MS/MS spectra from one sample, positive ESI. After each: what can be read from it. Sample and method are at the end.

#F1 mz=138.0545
strong (>30%): 94.0648 [C6H8N+ (loss of CO2)] 138.0546 [C7H8NO2+ precursor]
medium (5-30%): 78.0336 [C5H4N+ (loss of C2H4O2)] 79.0415 [C5H5N+•] 92.0494 [C6H6N+ (loss of CH2O2)] 93.0566 [C6H7N+•] 96.0444 [C5H6NO+ (loss of C2H2O)] 110.0601 [C6H8NO+ (loss of CO)] 119.0347 136.0606
weak (<5%): 80.0489 92.0254 95.0688 105.0433 110.0361 111.0631 136.0347
Result: C7H7NO2, [M+H]+: Trigonelline or an isomer (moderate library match). [O-]C(=O)c1ccc[n+](C)c1. Belongs to Organoheterocyclic compounds > Pyridines and derivatives. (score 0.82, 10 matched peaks). It comes off at 0.3 min.

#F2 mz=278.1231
strong (>30%): 128.0702 [C6H10NO2+] 214.1069 [C10H16NO4+ (loss of CH2O2 + H2O)] 232.1176 [C10H18NO5+ (loss of CH2O2)] 242.1021 [C11H16NO5+ (loss of 2 H2O)] 260.1123 [C11H18NO6+ (loss of H2O)]
medium (5-30%): 70.0658 [C4H8N+] 100.0754 [C5H10NO+] 112.0750 [C6H10NO+] 116.0704 [C5H10NO2+] 140.0705 [C7H10NO2+] 142.0854 [C7H12NO2+] 154.0499 154.0859 [C8H12NO2+] 184.0967 [C9H14NO3+ (loss of C2H6O4)] 196.0960 [C10H14NO3+ (loss of CH6O4)] 198.0753 [C9H12NO4+ (loss of C2H8O3)] 200.0909 [C9H14NO4+ (loss of C2H6O3)] 215.1106 233.1202 240.1222 243.1053 261.1156
weak (<5%): 97.0285 [C5H5O2+] 129.0732 166.0863 [C9H12NO2+] 170.0806 [C8H12NO3+] 198.1113 [C10H16NO3+ (loss of CH4O4)] 212.0914 [C10H14NO4+ (loss of CH6O3)]
Result: Likely formula C11H19NO7 ([M+H]+, ion C11H20NO7+). Class: Carboxylic acids and derivatives. It comes off at 0.3 min.
Structure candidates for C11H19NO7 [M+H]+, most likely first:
0.25 O=C(CN1CCCC1C(=O)O)C(O)C(O)C(O)CO
0.12 O=C(O)C1CCCN1CC1(O)OCC(O)C(O)C1O
0.07 N-(1-Deoxy-1-fructosyl)proline, O=C(O)C1CCCN1CC1(O)OC(CO)C(O)C1O
0.05 O=C(O)C1CCCN1C1C(O)OC(CO)C(O)C1O
0.51 not listed

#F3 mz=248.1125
strong (>30%): 184.0964 [C9H14NO3+ (loss of CH2O2 + H2O)] 202.1071 [C9H16NO4+ (loss of CH2O2)] 212.0914 [C10H14NO4+ (loss of 2 H2O)] 230.1019 [C10H16NO5+ (loss of H2O)]
medium (5-30%): 70.0659 [C4H8N+] 100.0755 [C5H10NO+] 112.0752 [C6H10NO+] 116.0702 [C5H10NO2+] 124.0759 [C7H10NO+] 128.0702 [C6H10NO2+] 140.0702 [C7H10NO2+] 142.0856 [C7H12NO2+] 150.0906 [C9H12NO+ (loss of CH6O5)] 166.0858 [C9H12NO2+ (loss of CH6O4)] 168.1013 [C9H14NO2+ (loss of CH4O4)] 170.0810 [C8H12NO3+ (loss of C2H6O3)] 185.0998 194.0799 [C10H12NO3+ (loss of 3 H2O)] 203.1103 213.0951
weak (<5%): 110.0595 [C6H8NO+] 138.0902 [C8H12NO+] 148.0753 [C9H10NO+] 231.1052
Result: Likely formula C10H17NO6 ([M+H]+, ion C10H18NO6+). It comes off at 0.3 min.

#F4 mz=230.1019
strong (>30%): 116.0703 [C5H10NO2+]
medium (5-30%): 70.0655 [C4H8N+] 117.0737 126.0914 [C7H12NO+] 184.0965 [C9H14NO3+ (loss of CH2O2)] 202.1062 [C9H16NO4+ (loss of CO)] 212.0916 [C10H14NO4+ (loss of H2O)] 230.1016 [C10H16NO5+ precursor]
weak (<5%): 112.0750 [C6H10NO+] 142.0859 [C7H12NO2+ (loss of C3H4O3)]
Result: The ion is C10H16NO5+. Class: Carboxylic acids and derivatives. It comes off at 0.3 min.

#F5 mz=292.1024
strong (>30%): 228.0863 [C10H14NO5+ (loss of CH2O2 + H2O)] 246.0967 [C10H16NO6+ (loss of CH2O2)] 256.0812 [C11H14NO6+ (loss of 2 H2O)]
medium (5-30%): 70.0655 [C4H8N+] 112.0753 [C6H10NO+] 116.0703 [C5H10NO2+] 128.0701 [C6H10NO2+] 142.0861 [C7H12NO2+] 154.0855 [C8H12NO2+] 166.0858 [C9H12NO2+] 194.0802 [C10H12NO3+ (loss of CH6O5)] 210.0759 [C10H12NO4+ (loss of CH6O4)] 247.1003 257.0846 274.0917 [C11H16NO7+ (loss of H2O)] 292.1023 [C11H18NO8+ precursor]
weak (<5%): 140.0697 [C7H10NO2+] 150.0906 [C9H12NO+] 158.0803 [C7H12NO3+] 200.0915 [C9H14NO4+ (loss of C2H4O4)]
Result: The ion is C11H18NO8+. Class: Carboxylic acids and derivatives. It comes off at 0.3 min.

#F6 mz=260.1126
strong (>30%): 84.0805 [C5H10N+] 124.9994 128.0704 [C6H10NO2+] 195.1123 214.1065 [C10H16NO4+ (loss of CH2O2)] 232.1185 [C10H18NO5+ (loss of CO)] 242.1020 [C11H16NO5+ (loss of H2O)]
medium (5-30%): 86.0963 [C5H12N+] 98.9843 100.0752 [C5H10NO+] 104.1068 [C5H14NO+] 112.0755 [C6H10NO+] 116.0707 [C5H10NO2+] 130.0486 [C5H8NO3+] 130.0860 [C6H12NO2+] 140.0697 [C7H10NO2+] 144.1024 [C7H14NO2+] 154.0499 [C7H8NO3+] 154.0864 [C8H12NO2+] 170.0811 [C8H12NO3+ (loss of C3H6O3)] 184.0731 [C9H12O4+•] 196.0959 [C10H14NO3+ (loss of CH2O2 + H2O)] 198.1115 [C10H16NO3+ (loss of CH2O3)] 213.1234 216.1237 [C10H18NO4+ (loss of CO2)] 226.1071 244.1183 260.1121 [C11H18NO6+ precursor]
Result: The ion is C11H18NO6+. It comes off at 0.3 min.

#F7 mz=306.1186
strong (>30%): 214.1068 [C10H16NO4+ (loss of C2H4O4)] 228.0863 [C10H14NO5+ (loss of C2H6O3)] 246.0969 [C10H16NO6+ (loss of C2H4O2)] 270.0972 [C12H16NO6+ (loss of 2 H2O)] 270.1331 288.1434
medium (5-30%): 97.0288 [C5H5O2+] 112.0751 [C6H10NO+] 116.0702 [C5H10NO2+] 128.0698 [C6H10NO2+] 128.1059 [C7H14NO+] 130.0857 [C6H12NO2+] 142.0853 [C7H12NO2+] 144.1012 [C7H14NO2+] 154.0858 [C8H12NO2+] 156.1013 [C8H14NO2+] 164.1068 [C10H14NO+] 196.0970 [C10H14NO3+] 208.0961 [C11H14NO3+ (loss of CH6O5)] 210.0759 [C10H12NO4+ (loss of C2H8O4)] 210.1113 [C11H16NO3+ (loss of CH4O5)] 226.1068 [C11H16NO4+ (loss of CH4O4)] 242.1017 [C11H16NO5+ (loss of CH2O2 + H2O)] 244.1175 [C11H18NO5+ (loss of CH2O3)] 271.1017 271.1360 272.1124 288.1090
Result: Likely formula C12H19NO8 ([M+H]+, ion C12H20NO8+). It comes off at 0.3 min.

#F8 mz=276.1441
strong (>30%): 184.0964 [C9H14NO3+ (loss of C3H8O3)] 212.0914 [C10H14NO4+ (loss of C2H8O2)] 240.1226 [C12H18NO4+ (loss of 2 H2O)]
medium (5-30%): 70.0658 [C4H8N+] 100.0756 [C5H10NO+] 112.0754 [C6H10NO+] 116.0705 [C5H10NO2+] 128.0699 [C6H10NO2+] 128.1072 [C7H14NO+] 142.0859 [C7H12NO2+] 144.1013 [C7H14NO2+] 150.0913 [C9H12NO+] 156.1012 [C8H14NO2+] 163.0416 166.0856 [C9H12NO2+] 168.1019 [C9H14NO2+] 185.0993 194.0810 [C10H12NO3+ (loss of C2H10O3)] 202.1070 [C9H16NO4+ (loss of C3H6O2)] 214.1071 [C10H16NO4+ (loss of C2H6O2)] 222.1107 [C12H16NO3+ (loss of 3 H2O)] 232.0997 241.1259 258.1328 [C12H20NO5+ (loss of H2O)]
weak (<5%): 140.0697 [C7H10NO2+] 212.1278 [C11H18NO3+ (loss of CH2O2 + H2O)] 230.1379 [C11H20NO4+ (loss of CH2O2)] 242.1016 [C11H16NO5+ (loss of CH6O)]
Result: The ion is C12H22NO6+. It comes off at 0.4 min.

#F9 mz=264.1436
strong (>30%): 200.1275 [C10H18NO3+ (loss of CH2O2 + H2O)]
medium (5-30%): 86.0960 [C5H12N+] 87.0316 120.0809 [C8H10N+] 128.1068 [C7H14NO+] 131.0571 144.0647 [C6H10NO3+] 182.1171 [C10H16NO2+ (loss of CH6O4)] 201.1327 218.1380 [C10H20NO4+ (loss of CH2O2)] 228.1236 [C11H18NO4+ (loss of 2 H2O)] 246.1334 [C11H20NO5+ (loss of H2O)]
weak (<5%): 98.0966 [C6H12N+] 190.0709 [C7H12NO5+ (loss of C4H10O)]
Result: Likely formula C11H21NO6 ([M+H]+, ion C11H22NO6+). Class: Carboxylic acids and derivatives. It comes off at 0.4 min.
Structure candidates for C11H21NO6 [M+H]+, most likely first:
0.19 CC(C)CC(NCC(=O)C(O)C(O)CO)C(=O)O
0.16 CC(C)CC(NCC1(O)OCC(O)C1O)C(=O)O (in silico)
0.65 not listed

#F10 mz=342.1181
strong (>30%): 120.0806 [C8H10N+] 130.0647 [C9H8N+] 132.1020 [C6H14NO2+] 144.0805 [C10H10N+] 198.0907 [C13H12NO+] 244.0957 [C14H14NO3+ (loss of CH6O5)] 278.1017 [C14H16NO5+ (loss of CH2O2 + H2O)] 306.0968 [C15H16NO6+ (loss of 2 H2O)]
medium (5-30%): 86.0964 [C5H12N+] 91.0539 [C7H7+] 103.0538 [C8H7+] 107.0497 [C7H7O+] 131.0483 [C9H7O+] 132.0797 [C9H10N+] 143.0851 [C11H11+] 153.0186 [C7H5O4+] 162.0914 [C10H12NO+] 166.0864 [C9H12NO2+] 171.0803 [C12H11O+] 199.0950 216.1017 [C13H14NO2+] 242.0814 [C14H12NO3+] 250.1078 [C13H16NO4+ (loss of C2H4O4)] 260.0913 [C14H14NO4+ (loss of CH6O4)] 279.1049 296.1133 [C14H18NO6+ (loss of CH2O2)] 307.0992 324.1064 [C15H18NO7+ (loss of H2O)]
Result: Likely formula C15H19NO8 ([M+H]+, ion C15H20NO8+). Class: Carboxylic acids and derivatives. It comes off at 0.4 min.
Structure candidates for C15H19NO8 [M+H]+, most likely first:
0.13 O=C(O)C(Cc1ccccc1)NCC(=O)C(O)C(O)C(O)C(=O)O
0.11 O=C(O)C(Cc1ccccc1)NC(=O)C1OC(O)C(O)C(O)C1O (in silico)
0.76 not listed

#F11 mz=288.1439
strong (>30%): 144.1005 [C7H14NO2+] 156.1029 214.1055 [C10H16NO4+ (loss of C3H6O2)] 270.1326 [C13H20NO5+ (loss of H2O)]
medium (5-30%): 70.0668 86.0959 [C5H12N+] 97.0272 [C5H5O2+] 112.0765 116.0722 128.0695 [C6H10NO2+] 128.1080 136.0364 140.0718 142.0855 [C7H12NO2+] 152.0692 [C8H10NO2+] 154.0860 [C8H12NO2+] 187.1084 196.0959 [C10H14NO3+ (loss of C3H8O3)] 198.1117 [C10H16NO3+ (loss of C3H6O3)] 215.1129 226.1078 [C11H16NO4+ (loss of C2H6O2)] 242.1014 [C11H16NO5+ (loss of C2H6O)] 246.0972 [C10H16NO6+ (loss of C3H6)] 254.1378 256.0821 271.1372 272.1445 288.1429 [C13H22NO6+ precursor]
Result: The ion is C13H22NO6+. Class: Carboxylic acids and derivatives. It comes off at 0.4 min.

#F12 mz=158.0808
strong (>30%): 84.0446 [C4H6NO+ (loss of C3H6O2)] 112.0745 [C6H10NO+ (loss of CH2O2)] 158.0816 [C7H12NO3+ precursor]
medium (5-30%): 70.0654 [C4H8N+ (loss of C3H4O3)] 83.0603 84.0666 84.0812 [C5H10N+ (loss of C2H2O3)] 98.0602 [C5H8NO+ (loss of C2H4O2)] 113.0792 130.0876
Result: The ion is C7H12NO3+. It comes off at 0.5 min.

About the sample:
Source given for the study: food fermentation metagenome
Instrument: maXis
Preparation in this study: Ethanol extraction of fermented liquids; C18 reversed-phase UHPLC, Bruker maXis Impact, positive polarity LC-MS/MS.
This injection: method: C18 RP-UHPLC, positive mode, maXis Impact; food ontology: zinfindel, red; extract: ethanol; material: Wine_table_red; setting: beverage
Title: GFOP - Food - Plate3 fermentedLQ
